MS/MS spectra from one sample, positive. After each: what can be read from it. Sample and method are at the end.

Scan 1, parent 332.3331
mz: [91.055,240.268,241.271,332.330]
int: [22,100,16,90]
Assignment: [M]+ of C23H42N: Benzyl-dimethyl-tetradecylammonium, CCCCCCCCCCCCCC[N+](C)(C)Cc1ccccc1, or an isomer much like it. tR 491 s.
Structure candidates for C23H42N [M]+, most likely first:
  Benzyl-dimethyl-tetradecylammonium, CCCCCCCCCCCCCC[N+](C)(C)Cc1ccccc1 (97%)
  other (3%)

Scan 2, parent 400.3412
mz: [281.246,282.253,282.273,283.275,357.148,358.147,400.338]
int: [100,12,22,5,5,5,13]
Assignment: C23H46NO4+; most likely C23H46NO4 as [M]+. No structure assigned. tR 444 s.
Structure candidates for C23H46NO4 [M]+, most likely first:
  CCCCCCC=CCCCCCCCC(=O)OCC[N+](C)(CCO)CCO (25%)
  2-[(3S)-3-acetyloxyhexadecanoyl]oxyethyl-trimethylazanium, CCCCCCCCCCCCCC(CC(=O)OCC[N+](C)(C)C)OC(C)=O (9%)
  other (66%)

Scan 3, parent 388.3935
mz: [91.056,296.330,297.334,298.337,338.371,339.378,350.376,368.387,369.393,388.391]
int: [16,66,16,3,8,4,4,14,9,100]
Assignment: [M]+ of C27H50N: N-Benzyldimethylstearyl ammonium, CCCCCCCCCCCCCCCCCC[N+](C)(C)Cc1ccccc1, or an isomer much like it. tR 592 s.
Structure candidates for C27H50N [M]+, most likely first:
  N-Benzyldimethylstearyl ammonium, CCCCCCCCCCCCCCCCCC[N+](C)(C)Cc1ccccc1 (99%)
  other (1%)

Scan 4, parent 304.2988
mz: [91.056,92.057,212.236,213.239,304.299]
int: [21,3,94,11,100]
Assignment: [M]+ of C21H38N: Benzododecinium, CCCCCCCCCCCC[N+](C)(C)Cc1ccccc1, or an isomer much like it. tR 442 s.
Structure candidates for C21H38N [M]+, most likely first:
  Benzododecinium, CCCCCCCCCCCC[N+](C)(C)Cc1ccccc1 (97%)
  other (3%)

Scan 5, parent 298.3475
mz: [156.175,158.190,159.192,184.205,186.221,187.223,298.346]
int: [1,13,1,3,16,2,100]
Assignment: The ion is C20H44N+. tR 474 s.

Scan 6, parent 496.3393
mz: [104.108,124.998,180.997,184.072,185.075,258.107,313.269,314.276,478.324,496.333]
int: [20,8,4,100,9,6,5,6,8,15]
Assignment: Lipid: LPC 16:0 (C24H50NO7P, [M+H]+). Branching and the place of the chain on the backbone are not determined. tR 453 s.

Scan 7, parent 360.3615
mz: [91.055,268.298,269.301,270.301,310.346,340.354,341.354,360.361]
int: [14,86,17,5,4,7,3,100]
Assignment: Peaks explained: 310.346 C21H44N+, 268.298 C18H38N+, 91.055 C7H7+. [M]+ of C25H46N: Cetalkonium, CCCCCCCCCCCCCCCC[N+](C)(C)Cc1ccccc1, or an isomer much like it. tR 536 s.
Structure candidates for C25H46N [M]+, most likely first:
  Cetalkonium, CCCCCCCCCCCCCCCC[N+](C)(C)Cc1ccccc1 (96%)
  other (4%)

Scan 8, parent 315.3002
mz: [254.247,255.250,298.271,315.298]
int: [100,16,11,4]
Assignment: Fragments: 298.271 C18H36NO2+, 254.247 C16H32NO+. C18H39N2O2+; most likely C18H38N2O2 as [M+H]+. No structure assigned. tR 395 s.
Structure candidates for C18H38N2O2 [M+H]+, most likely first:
  N-[2-(2-hydroxyethylamino)ethyl]tetradecanamide, CCCCCCCCCCCCCC(=O)NCCNCCO (30%)
  N-(2-aminoethyl)-N-(2-hydroxyethyl)tetradecanamide, CCCCCCCCCCCCCC(=O)N(CCN)CCO (7%)
  other (63%)

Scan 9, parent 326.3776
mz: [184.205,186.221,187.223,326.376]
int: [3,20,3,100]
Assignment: [M]+ of C22H48N: Didecyl-dimethylammonium, CCCCCCCCCC[N+](C)(C)CCCCCCCCCC, or an isomer much like it. Likely class: Organonitrogen compounds. tR 515 s.
Structure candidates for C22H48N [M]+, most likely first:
  Didecyl-dimethylammonium, CCCCCCCCCC[N+](C)(C)CCCCCCCCCC (96%)
  other (4%)

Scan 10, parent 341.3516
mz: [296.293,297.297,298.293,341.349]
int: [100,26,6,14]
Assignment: C21H45N2O+; most likely C21H44N2O as [M+H]+. No structure assigned. tR 457 s.
Structure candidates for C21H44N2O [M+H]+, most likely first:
  N-[3-(dimethylamino)propyl]hexadecanamide, CCCCCCCCCCCCCCCC(=O)NCCCN(C)C (48%)
  N-[2-(dimethylamino)ethyl]heptadecanamide, CCCCCCCCCCCCCCCCC(=O)NCCN(C)C (3%)
  other (49%)

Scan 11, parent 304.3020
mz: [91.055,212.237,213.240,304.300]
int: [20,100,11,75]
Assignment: Main product ions: 212.237 C14H30N+, 91.055 C7H7+. [M]+ of C21H38N: Benzododecinium, CCCCCCCCCCCC[N+](C)(C)Cc1ccccc1, or an isomer much like it. tR 444 s.
Structure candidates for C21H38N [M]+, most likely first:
  Benzododecinium, CCCCCCCCCCCC[N+](C)(C)Cc1ccccc1 (97%)
  other (3%)

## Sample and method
Study organism: Homo sapiens
Instrument: maXis
Preparation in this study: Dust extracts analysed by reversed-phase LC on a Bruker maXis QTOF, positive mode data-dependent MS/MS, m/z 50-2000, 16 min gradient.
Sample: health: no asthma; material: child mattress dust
Data set: Mattress Dust
Keywords: asthma
